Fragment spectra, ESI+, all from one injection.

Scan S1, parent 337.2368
79.0549 75% <C6H7+>; 81.0705 62% <C6H9+>; 91.0548 59% <C7H7+>; 93.0704 66% <C7H9+>; 95.0860 70% <C7H11+>; 97.0653 31% <C6H9O+>; 105.0703 60% <C8H9+>; 107.0859 48% <C8H11+>; 109.1015 34% <C8H13+>; 117.0702 26% <C9H9+>; 119.0858 72% <C9H11+>; 121.0650 20% <C8H9O+>; 121.1014 60% <C9H13+>; 123.0807 36% <C8H11O+>; 131.0857 51% <C10H11+>; 133.1012 72% <C10H13+>; 135.1170 65% <C10H15+>; 143.0854 21% <C11H11+>; 145.1012 49% <C11H13+>; 147.1170 34% <C11H15+>; 149.0959 19% <C10H13O+>; 157.1012 28% <C12H13+>; 159.1167 43% <C12H15+>; 161.1324 46% <C12H17+>; 173.1326 36% <C13H17+>; 301.2167 32% <C20H29O2+>; 319.2259 20% <C20H31O3+>; 337.2362 100% <precursor>
Composition C20H33O4+; not identified further. Confidence 1.00. Observed at 9.7 min.

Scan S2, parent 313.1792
79.0548 29% <C6H7+>; 81.0705 21% <C6H9+>; 91.0546 34% <C7H7+>; 93.0703 29% <C7H9+>; 95.0860 28% <C7H11+>; 105.0703 49% <C8H9+>; 107.0858 35% <C8H11+>; 109.1016 27% <C8H13+>; 117.0699 20% <C9H9+>; 119.0857 30% <C9H11+>; 121.1017 22% <C9H13+>; 131.0858 22% <C10H11+>; 133.1014 24% <C10H13+>; 143.0854 21% <C11H11+>; 145.1012 23% <C11H13+>; 147.0805 26% <C10H11O+>; 149.0596 47% <C9H9O2+>; 149.0961 100% <C10H13O+>; 155.0854 20% <C12H11+>; 161.0960 19% <C11H13O+>; 171.1165 20% <C13H15+>; 197.0962 20% <C14H13O+>; 211.1113 26% <C15H15O+>; 239.1062 20% <C16H15O2+>; 267.1743 19% <C19H23O+>; 268.2633 51%; 295.1692 34% <C20H23O2+>; 313.1789 82% <precursor>
Composition C20H25O3+; not identified further. Confidence 1.00. Observed at 9.7 min.

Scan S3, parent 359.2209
79.0548 21% <C6H7+>; 81.0705 26% <C6H9+>; 91.0547 28% <C7H7+>; 93.0704 32% <C7H9+>; 95.0496 16% <C6H7O+>; 95.0861 23% <C7H11+>; 105.0702 28% <C8H9+>; 107.0495 20% <C7H7O+>; 107.0858 24% <C8H11+>; 109.0651 27% <C7H9O+>; 109.1015 18% <C8H13+>; 117.0702 21% <C9H9+>; 119.0858 26% <C9H11+>; 121.0649 42% <C8H9O+>; 121.1013 15% <C9H13+>; 122.0684 19%; 129.0702 17% <C10H9+>; 131.0857 29% <C10H11+>; 133.1013 26% <C10H13+>; 137.0602 22% <C8H9O2+>; 143.0856 15% <C11H11+>; 145.1010 17% <C11H13+>; 149.0599 30% <C9H9O2+>; 149.0961 100% <C10H13O+>; 150.0995 74%; 157.1011 19% <C12H13+>; 327.1587 16%; 359.2217 84% <precursor>
Composition C22H31O4+; not identified further. Confidence 1.00. Observed at 9.8 min.

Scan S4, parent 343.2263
79.0548 83% <C6H7+>; 81.0704 100% <C6H9+>; 91.0547 97% <C7H7+>; 93.0704 86% <C7H9+>; 95.0861 93% <C7H11+>; 105.0702 82% <C8H9+>; 107.0860 65% <C8H11+>; 109.0653 59% <C7H9O+>; 109.1014 74% <C8H13+>; 111.0807 66% <C7H11O+>; 117.0703 65% <C9H9+>; 119.0857 90% <C9H11+>; 121.1014 82% <C9H13+>; 129.0699 68% <C10H9+>; 131.0855 94% <C10H11+>; 133.1012 77% <C10H13+>; 139.0754 68% <C8H11O2+>; 143.0856 76% <C11H11+>; 145.1011 84% <C11H13+>; 157.1010 82% <C12H13+>; 159.1171 57% <C12H15+>; 169.1013 81% <C13H13+>; 171.1164 62% <C13H15+>; 183.1169 56% <C14H15+>; 269.1534 85% <C18H21O2+>; 311.1640 74%; 325.2162 82% <C22H29O2+>; 343.2271 87% <precursor>
Composition C22H31O3+; not identified further. Confidence 1.00. Observed at 9.8 min.

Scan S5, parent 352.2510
79.0546 5% <C6H7+>; 81.0705 14% <C6H9+>; 83.0860 6% <C6H11+>; 91.0547 5% <C7H7+>; 93.0703 5% <C7H9+>; 95.0860 21% <C7H11+>; 97.1015 6% <C7H13+>; 105.0704 5% <C8H9+>; 105.9961 9% <C2H4NO2S+>; 107.0858 6% <C8H11+>; 109.1015 13% <C8H13+>; 119.0856 6% <C9H11+>; 121.1013 5% <C9H13+>; 123.1170 5% <C9H15+>; 124.0065 64% <C2H6NO3S+>; 131.0857 4%; 133.1011 6% <C10H13+>; 145.1014 3%; 159.1170 4% <C12H15+>; 161.1332 3%; 171.1166 3%; 171.1378 19% <C10H19O2+>; 252.2685 11% <C17H34N+>; 260.2097 4%; 311.1262 6%; 317.2118 6%; 334.2409 100% <C17H36NO3S+>; 352.2526 28% <precursor>
Ion C17H38NO4S+, likely [M+H]+ of C17H37NO4S; structure open. Class: Organic sulfonic acids and derivatives. Confidence 0.95. Observed at 9.8 min.
Possible structures for C17H37NO4S [M+H]+ (probability): Capnine, CC(C)CCCCCCCCCCCC(O)C(N)CS(=O)(=O)O 30%; CCCCCCCCCCCCCCC(O)C(N)CS(=O)(=O)O (in silico) 8%; something else 62%

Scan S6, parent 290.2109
81.0704 4%; 85.0653 4%; 91.0547 23% <C7H7+>; 154.1590 6% <C10H20N+>; 172.1695 100% <C10H22NO+>; 290.2112 11% <precursor>
Ion C18H28NO2+, likely [M+H]+ of C18H27NO2; structure open. Class: Benzene and substituted derivatives. Confidence 0.97. Observed at 9.8 min.

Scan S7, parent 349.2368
79.0549 3%; 81.0704 7% <C6H9+>; 91.0546 4% <C7H7+>; 93.0703 5% <C7H9+>; 95.0860 15% <C7H11+>; 105.0702 5% <C8H9+>; 107.0859 12% <C8H11+>; 109.1015 6% <C8H13+>; 119.0857 6% <C9H11+>; 121.1014 5% <C9H13+>; 123.0807 8% <C8H11O+>; 133.1013 5% <C10H13+>; 135.0805 100% <C9H11O+>; 141.0908 4%; 147.0804 4% <C10H11O+>; 147.1169 5% <C11H15+>; 149.0961 5% <C10H13O+>; 149.1325 5% <C11H17+>; 173.0962 4% <C12H13O+>; 173.1325 5% <C13H17+>; 175.1117 25% <C12H15O+>; 191.1431 7% <C13H19O+>; 209.1531 5% <C13H21O2+>; 295.2056 3%; 313.2160 7% <C21H29O2+>; 331.2267 5% <C21H31O3+>; 349.2367 4% <precursor>
Ion C21H33O4+, likely [M+H]+ of C21H32O4; structure open. Confidence 0.77. Observed at 9.9 min.

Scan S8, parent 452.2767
79.0550 7% <C6H7+>; 81.0704 18% <C6H9+>; 91.0548 7% <C7H7+>; 93.0703 10% <C7H9+>; 95.0860 14% <C7H11+>; 97.0652 6% <C6H9O+>; 97.1016 6% <C7H13+>; 105.0704 8% <C8H9+>; 107.0859 11% <C8H11+>; 109.0652 5% <C7H9O+>; 109.1017 11% <C8H13+>; 113.0598 5% <C6H9O2+>; 117.0701 5% <C9H9+>; 119.0857 9% <C9H11+>; 121.0648 6% <C8H9O+>; 121.1016 11% <C9H13+>; 123.1171 5% <C9H15+>; 129.0701 5% <C10H9+>; 131.0859 8% <C10H11+>; 133.1016 7% <C10H13+>; 135.0804 5% <C9H11O+>; 135.1171 9% <C10H15+>; 145.1018 7% <C11H13+>; 149.0962 5% <C10H13O+>; 161.0966 5% <C11H13O+>; 237.2213 5% <C16H29O+>; 280.2622 8%; 311.2580 100% <C19H35O3+>
Fragments are those of a lysophosphatidylethanolamine. Mass fits LPE 16:1, C21H42NO7P, as [M+H]+. Observed at 9.9 min.

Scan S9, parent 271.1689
79.0550 15% <C6H7+>; 81.0704 20% <C6H9+>; 91.0547 17% <C7H7+>; 93.0704 19% <C7H9+>; 95.0861 19% <C7H11+>; 105.0704 23% <C8H9+>; 107.0862 12% <C8H11+>; 109.0651 11% <C7H9O+>; 109.1017 14% <C8H13+>; 117.0702 12% <C9H9+>; 119.0858 22% <C9H11+>; 129.0699 19% <C10H9+>; 131.0858 20% <C10H11+>; 133.1017 15% <C10H13+>; 143.0857 22% <C11H11+>; 145.1016 19% <C11H13+>; 155.0858 17% <C12H11+>; 157.1013 18% <C12H13+>; 169.1008 22% <C13H13+>; 171.1173 15% <C13H15+>; 183.1169 14% <C14H15+>; 211.1115 12% <C15H15O+>; 211.1482 32% <C16H19+>; 215.1067 10% <C14H15O2+>; 225.1641 18% <C17H21+>; 235.1485 11% <C18H19+>; 253.1597 19% <C18H21O+>; 271.1691 100% <precursor>
Composition C18H23O2+; not identified further. Confidence 1.00. Observed at 10.1 min.

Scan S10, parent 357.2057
79.0549 32% <C6H7+>; 81.0705 40% <C6H9+>; 91.0547 39% <C7H7+>; 93.0704 42% <C7H9+>; 95.0499 23% <C6H7O+>; 95.0861 36% <C7H11+>; 97.0652 23% <C6H9O+>; 105.0703 49% <C8H9+>; 107.0495 24% <C7H7O+>; 107.0860 35% <C8H11+>; 109.0652 36% <C7H9O+>; 109.1016 27% <C8H13+>; 117.0701 26% <C9H9+>; 119.0857 36% <C9H11+>; 121.0651 22% <C8H9O+>; 121.1017 26% <C9H13+>; 129.0702 29% <C10H9+>; 131.0857 40% <C10H11+>; 133.1013 26% <C10H13+>; 135.0807 26% <C9H11O+>; 145.1011 37% <C11H13+>; 147.0807 23% <C10H11O+>; 149.0961 28% <C10H13O+>; 157.1010 26% <C12H13+>; 161.0963 23% <C11H13O+>; 169.1013 28% <C13H13+>; 339.1956 37% <C22H27O3+>; 357.2047 100% <precursor>
Composition C22H29O4+; not identified further. Confidence 1.00. Observed at 10.2 min.

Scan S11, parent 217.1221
80.9485 25%; 81.0705 13% <C6H9+>; 91.0549 13% <C7H7+>; 95.0497 48% <C6H7O+>; 105.0704 14% <C8H9+>; 107.0496 17% <C7H7O+>; 109.0651 12% <C7H9O+>; 119.0859 16% <C9H11+>; 129.0701 17% <C10H9+>; 131.0858 21% <C10H11+>; 133.1016 15% <C10H13+>; 135.0443 18% <C8H7O2+>; 135.0805 26% <C9H11O+>; 143.0859 21% <C11H11+>; 145.0648 11% <C10H9O+>; 147.0808 17% <C10H11O+>; 156.0932 20% <C12H12+•>; 157.1013 26% <C12H13+>; 159.0805 28% <C11H11O+>; 161.0960 18% <C11H13O+>; 171.1168 46% <C13H15+>; 175.0764 12% <C11H11O2+>; 175.1120 20% <C12H15O+>; 189.1273 16% <C13H17O+>; 199.1116 17% <C14H15O+>; 199.1490 12%; 202.0990 34% <C13H14O2+•>; 217.1227 100% <precursor>
Composition C14H17O2+; not identified further. Confidence 1.00. Observed at 10.2 min.

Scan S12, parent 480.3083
79.0550 5% <C6H7+>; 81.0705 11% <C6H9+>; 83.0861 8% <C6H11+>; 91.0549 4% <C7H7+>; 93.0701 6% <C7H9+>; 95.0495 3%; 95.0860 14% <C7H11+>; 97.0654 4%; 97.1018 5% <C7H13+>; 104.1074 7%; 105.0703 5% <C8H9+>; 107.0859 6% <C8H11+>; 109.0653 5% <C7H9O+>; 109.1016 9% <C8H13+>; 119.0860 5% <C9H11+>; 121.1013 7% <C9H13+>; 123.0807 4% <C8H11O+>; 123.1171 4%; 131.0858 4%; 133.1017 3%; 135.1171 4% <C10H15+>; 145.1016 4%; 155.0106 8% <C3H8O5P+>; 265.2532 4% <C18H33O+>; 308.2946 13% <C20H38NO+>; 339.2893 100% <C21H39O3+>; 419.2567 3%; 480.3044 7% <precursor>
lysophosphatidylethanolamine; LPE 18:1; C23H46NO7P; [M+H]+. Observed at 10.3 min.

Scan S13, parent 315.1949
79.0548 42% <C6H7+>; 81.0705 41% <C6H9+>; 91.0547 48% <C7H7+>; 93.0703 33% <C7H9+>; 95.0861 36% <C7H11+>; 105.0702 49% <C8H9+>; 107.0495 26% <C7H7O+>; 107.0860 32% <C8H11+>; 109.0653 35% <C7H9O+>; 109.1017 25% <C8H13+>; 117.0701 39% <C9H9+>; 119.0856 35% <C9H11+>; 121.0652 26% <C8H9O+>; 121.1013 27% <C9H13+>; 129.0701 29% <C10H9+>; 131.0857 43% <C10H11+>; 133.1012 34% <C10H13+>; 143.0856 35% <C11H11+>; 145.1013 31% <C11H13+>; 149.0600 27% <C9H9O2+>; 149.0963 27% <C10H13O+>; 157.1015 29% <C12H13+>; 159.1169 26% <C12H15+>; 161.0959 45% <C11H13O+>; 187.1116 30% <C13H15O+>; 199.1119 25% <C14H15O+>; 297.1846 48% <C20H25O2+>; 315.1951 100% <precursor>
Composition C20H27O3+; not identified further. May be an in-source fragment. Confidence 1.00. Observed at 10.3 min.

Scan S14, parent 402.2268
81.0705 15% <C6H9+>; 91.0547 46% <C7H7+>; 93.0703 25% <C7H9+>; 95.0860 27% <C7H11+>; 105.0702 19% <C8H9+>; 107.0859 9% <C8H11+>; 109.1017 15% <C8H13+>; 117.0702 19% <C9H9+>; 121.0651 14% <C8H9O+>; 121.1013 12% <C9H13+>; 123.0806 9% <C8H11O+>; 129.0697 17% <C10H9+>; 131.0856 17% <C10H11+>; 133.1012 14% <C10H13+>; 141.0694 15% <C11H9+>; 143.0858 14% <C11H11+>; 145.1012 12% <C11H13+>; 147.0805 12% <C10H11O+>; 155.0852 18% <C12H11+>; 158.0965 10% <C11H12N+>; 169.1010 11% <C13H13+>; 223.1486 25% <C17H19+>; 233.1323 12%; 251.1431 81% <C18H19O+>; 268.1694 33% <C18H22NO+>; 286.1795 12% <C18H24NO2+>; 326.1753 23% <C20H24NO3+>; 344.1855 100% <C20H26NO4+>
Composition C23H32NO5+; not identified further. Confidence 0.95. Observed at 10.3 min.

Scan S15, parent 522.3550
86.0970 19% <C5H12N+>; 104.1074 83% <C5H14NO+>; 125.0000 9% <C2H6O4P+>; 184.0733 100% <C5H15NO4P+>; 504.3441 9% <C26H51NO6P+>; 522.3564 18% <precursor>
LPC 18:1, C26H52NO7P, [M+H]+; lysophosphatidylcholine by its class-specific fragments. Observed at 10.3 min.

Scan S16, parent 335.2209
79.0549 7% <C6H7+>; 81.0704 10% <C6H9+>; 89.0602 9%; 93.0704 12% <C7H9+>; 95.0860 6% <C7H11+>; 97.0654 7% <C6H9O+>; 107.0859 13% <C8H11+>; 109.0652 9% <C7H9O+>; 109.1014 6% <C8H13+>; 121.1014 6% <C9H13+>; 133.1013 5% <C10H13+>; 135.0805 6% <C9H11O+>; 135.1169 21% <C10H15+>; 137.0962 10% <C9H13O+>; 145.1013 5% <C11H13+>; 149.0960 13% <C10H13O+>; 153.1276 7% <C10H17O+>; 163.0754 56% <C10H11O2+>; 163.1113 5% <C11H15O+>; 165.0912 15% <C10H13O2+>; 175.1117 16% <C12H15O+>; 191.1066 10% <C12H15O2+>; 191.1430 6% <C13H19O+>; 217.1428 9% <C11H21O4+>; 261.1849 100% <C17H25O2+>; 289.2158 9% <C19H29O2+>; 317.2110 68% <C20H29O3+>; 335.2213 18% <precursor>
Composition C20H31O4+; not identified further. Confidence 1.00. Observed at 10.4 min.

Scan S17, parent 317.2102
79.0548 28% <C6H7+>; 81.0705 28% <C6H9+>; 91.0548 30% <C7H7+>; 93.0704 34% <C7H9+>; 95.0861 25% <C7H11+>; 105.0703 29% <C8H9+>; 107.0495 21% <C7H7O+>; 107.0859 30% <C8H11+>; 109.0652 27% <C7H9O+>; 109.1013 24% <C8H13+>; 117.0702 21% <C9H9+>; 119.0857 28% <C9H11+>; 121.1013 26% <C9H13+>; 123.0807 20% <C8H11O+>; 131.0856 26% <C10H11+>; 133.1013 24% <C10H13+>; 135.0440 21% <C8H7O2+>; 135.0806 24% <C9H11O+>; 143.0855 19% <C11H11+>; 145.1013 24% <C11H13+>; 149.0596 21% <C9H9O2+>; 149.0961 24% <C10H13O+>; 157.1015 20% <C12H13+>; 159.1170 20% <C12H15+>; 257.1535 98% <C17H21O2+>; 271.2058 22% <C19H27O+>; 299.2004 37% <C20H27O2+>; 317.2103 100% <precursor>
Composition C20H29O3+; not identified further. Confidence 1.00. Observed at 10.4 min.

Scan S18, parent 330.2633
76.0400 100% <C2H6NO2+>; 79.0549 5% <C6H7+>; 81.0705 20% <C6H9+>; 83.0862 14% <C6H11+>; 90.0554 4%; 93.0703 7% <C7H9+>; 95.0861 11% <C7H11+>; 97.0652 5% <C6H9O+>; 97.1017 15% <C7H13+>; 107.0859 8% <C8H11+>; 109.1016 6% <C8H13+>; 111.1172 4% <C8H15+>; 113.0239 3%; 121.1014 18% <C9H13+>; 123.1172 4% <C9H15+>; 135.1169 16% <C10H15+>; 137.1325 3% <C10H17+>; 149.1325 8% <C11H17+>; 163.1480 4% <C12H19+>; 175.0754 3%; 219.2108 11% <C16H27+>; 237.2213 10% <C16H29O+>; 266.2482 3% <C17H32NO+>; 312.2531 29% <C18H34NO3+>
[M+H]+ of 3-hydroxyhexadecanoyl glycine (C18H35NO4); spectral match. CCCCCCCCCCCCCC(O)CC(=O)NCC(=O)O The spectrum does not place double bonds or branches. Compound class: Carboxylic acids and derivatives. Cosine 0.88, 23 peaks. Observed at 10.4 min.

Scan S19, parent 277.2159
79.0550 4% <C6H7+>; 81.0705 6% <C6H9+>; 91.0548 5% <C7H7+>; 93.0704 8% <C7H9+>; 95.0860 6% <C7H11+>; 105.0701 6% <C8H9+>; 107.0857 5% <C8H11+>; 109.1014 4% <C8H13+>; 119.0855 4% <C9H11+>; 121.0649 3%; 121.1013 8% <C9H13+>; 133.1016 5% <C10H13+>; 135.0805 4%; 137.0597 6% <C8H9O2+>; 147.1165 4% <C11H15+>; 161.0601 4%; 161.0961 100% <C11H13O+>; 161.1320 5% <C12H17+>; 163.0753 7% <C10H11O2+>; 165.0547 28%; 175.1118 26% <C12H15O+>; 179.1067 19% <C11H15O2+>; 203.1067 63%; 219.1378 9% <C14H19O2+>; 221.1171 56%; 235.1691 21% <C15H23O2+>; 259.2053 4% <C18H27O+>; 277.2157 15% <precursor>
Composition C18H29O2+; not identified further. Confidence 1.00. Observed at 10.4 min.

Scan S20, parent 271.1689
79.0548 13% <C6H7+>; 81.0706 20% <C6H9+>; 91.0549 14% <C7H7+>; 93.0705 14% <C7H9+>; 95.0860 28% <C7H11+>; 105.0701 20% <C8H9+>; 107.0859 18% <C8H11+>; 109.0652 21% <C7H9O+>; 109.1014 15% <C8H13+>; 119.0858 18% <C9H11+>; 121.1015 22% <C9H13+>; 133.1012 100% <C10H13+>; 135.1169 27% <C10H15+>; 145.1012 14% <C11H13+>; 149.0599 28% <C9H9O2+>; 149.0958 18% <C10H13O+>; 151.0753 24% <C9H11O2+>; 157.1013 15% <C12H13+>; 177.0907 13% <C11H13O2+>; 183.1170 13% <C14H15+>; 191.1065 35% <C12H15O2+>; 192.1144 17% <C12H16O2+•>; 197.0961 13% <C14H13O+>; 211.1476 26% <C16H19+>; 213.1275 13% <C15H17O+>; 215.0836 26%; 253.1582 12% <C18H21O+>; 271.1700 70% <precursor>
Composition C18H23O2+; not identified further. Confidence 1.00. Observed at 10.4 min.

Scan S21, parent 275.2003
79.0548 15% <C6H7+>; 81.0705 20% <C6H9+>; 91.0547 20% <C7H7+>; 93.0704 23% <C7H9+>; 95.0860 23% <C7H11+>; 105.0703 21% <C8H9+>; 107.0859 17% <C8H11+>; 109.1015 15% <C8H13+>; 117.0700 10% <C9H9+>; 119.0857 29% <C9H11+>; 121.1014 23% <C9H13+>; 123.1170 8% <C9H15+>; 131.0856 19% <C10H11+>; 133.1013 27% <C10H13+>; 135.1169 14% <C10H15+>; 145.1012 20% <C11H13+>; 147.1169 19% <C11H15+>; 149.1327 7% <C11H17+>; 159.1168 15% <C12H15+>; 161.1324 14% <C12H17+>; 173.1324 15% <C13H17+>; 175.1482 15% <C13H19+>; 193.1225 7% <C12H17O2+>; 213.1640 8% <C16H21+>; 215.1793 54% <C16H23+>; 239.1792 14% <C18H23+>; 257.1898 25% <C18H25O+>; 275.2004 100% <precursor>
Composition C18H27O2+; not identified further. Confidence 1.00. Observed at 10.6 min.

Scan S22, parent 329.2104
79.0548 30% <C6H7+>; 81.0705 43% <C6H9+>; 91.0548 34% <C7H7+>; 93.0703 33% <C7H9+>; 95.0861 28% <C7H11+>; 105.0702 37% <C8H9+>; 107.0492 18% <C7H7O+>; 107.0858 31% <C8H11+>; 109.0651 22% <C7H9O+>; 117.0699 17% <C9H9+>; 119.0857 29% <C9H11+>; 121.1012 22% <C9H13+>; 129.0699 20% <C10H9+>; 131.0855 36% <C10H11+>; 133.1014 23% <C10H13+>; 135.0804 21% <C9H11O+>; 143.0855 21% <C11H11+>; 147.0805 19% <C10H11O+>; 149.0961 32% <C10H13O+>; 159.1165 17% <C12H15+>; 161.0960 28% <C11H13O+>; 169.1007 17% <C13H13+>; 187.1117 100% <C13H15O+>; 203.0467 78%; 213.1275 33% <C15H17O+>; 269.1899 21% <C19H25O+>; 297.1841 37% <C20H25O2+>; 329.2101 69% <precursor>
Composition C21H29O3+; not identified further. Confidence 0.99. Observed at 10.7 min.

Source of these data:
Source given for the study: environmental samples
Mass spectrometer: Q Exactive
Material: seawater dissolved organic matter
Method: IODA acquisition, positive mode
Title: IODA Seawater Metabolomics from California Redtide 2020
